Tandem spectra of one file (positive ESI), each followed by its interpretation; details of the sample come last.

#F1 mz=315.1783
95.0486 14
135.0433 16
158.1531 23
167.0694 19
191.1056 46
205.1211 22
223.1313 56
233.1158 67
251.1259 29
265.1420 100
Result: Ion C16H27O6+, likely [M+H]+ of C16H26O6; structure open. RT 7.6 min.
Peak assignments: m/z 95.0486 C6H7O+ | m/z 135.0433 C8H7O2+ | m/z 167.0694 C9H11O3+ | m/z 205.1211 C13H17O2+ | m/z 223.1313 C13H19O3+ (loss of C3H8O3) | m/z 233.1158 C14H17O3+ (loss of C2H10O3) | m/z 251.1259 C14H19O4+ (loss of C2H8O2) | m/z 265.1420 C15H21O4+ (loss of CH6O2)

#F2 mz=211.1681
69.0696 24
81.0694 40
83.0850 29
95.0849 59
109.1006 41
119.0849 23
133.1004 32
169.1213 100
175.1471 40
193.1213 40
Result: Ion formula C13H23O2+; adduct and structure open. RT 7.7 min.
Peak assignments: m/z 69.0696 C5H9+ | m/z 81.0694 C6H9+ | m/z 83.0850 C6H11+ | m/z 95.0849 C7H11+ | m/z 109.1006 C8H13+ | m/z 133.1004 C10H13+ (loss of C3H10O2) | m/z 169.1213 C10H17O2+ (loss of C3H6) | m/z 175.1471 C13H19+ (loss of 2 H2O)

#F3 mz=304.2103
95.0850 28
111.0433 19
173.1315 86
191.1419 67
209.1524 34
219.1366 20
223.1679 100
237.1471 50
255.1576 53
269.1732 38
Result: Ion formula C15H30NO5+; adduct and structure open. RT 7.7 min.
Peak assignments: m/z 95.0850 C7H11+ | m/z 111.0433 C6H7O2+ | m/z 173.1315 C13H17+ | m/z 191.1419 C13H19O+ | m/z 209.1524 C13H21O2+ (loss of C2H9NO3) | m/z 219.1366 C14H19O2+ (loss of CH11NO3) | m/z 223.1679 C14H23O2+ (loss of CH7NO3) | m/z 237.1471 C14H21O3+ (loss of CH9NO2) | m/z 255.1576 C14H23O4+ (loss of CH7NO) | m/z 269.1732 C15H25O4+ (loss of H2O + NH3)

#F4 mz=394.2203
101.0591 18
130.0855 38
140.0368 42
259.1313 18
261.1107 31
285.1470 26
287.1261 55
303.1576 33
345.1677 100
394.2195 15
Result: Ion formula C21H32NO6+; adduct and structure open. RT 7.7 min.
Peak assignments: m/z 101.0591 C5H9O2+ | m/z 259.1313 C16H19O3+ | m/z 261.1107 C15H17O4+ | m/z 285.1470 C18H21O3+ | m/z 303.1576 C18H23O4+ (loss of C3H9NO2) | m/z 345.1677 C20H25O5+ (loss of CH7NO) | m/z 394.2195 C21H32NO6+ precursor

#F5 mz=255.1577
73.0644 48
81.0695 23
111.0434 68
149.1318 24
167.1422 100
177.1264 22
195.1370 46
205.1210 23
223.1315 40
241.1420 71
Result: Ion formula C14H23O4+; adduct and structure open. RT 7.7 min.
Peak assignments: m/z 73.0644 C4H9O+ | m/z 81.0695 C6H9+ | m/z 111.0434 C6H7O2+ | m/z 149.1318 C11H17+ | m/z 167.1422 C11H19O+ (loss of C3H4O3) | m/z 177.1264 C12H17O+ (loss of C2H6O3) | m/z 195.1370 C12H19O2+ (loss of C2H4O2) | m/z 205.1210 C13H17O2+ (loss of CH6O2) | m/z 223.1315 C13H19O3+ (loss of CH4O) | m/z 241.1420 C13H21O4+ (loss of CH2)

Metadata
Source given for the study: environmental samples
Extract: PPL solid-phase extraction
Method: laboratory 30
Material: algae extract 45% in marine DOM
Project: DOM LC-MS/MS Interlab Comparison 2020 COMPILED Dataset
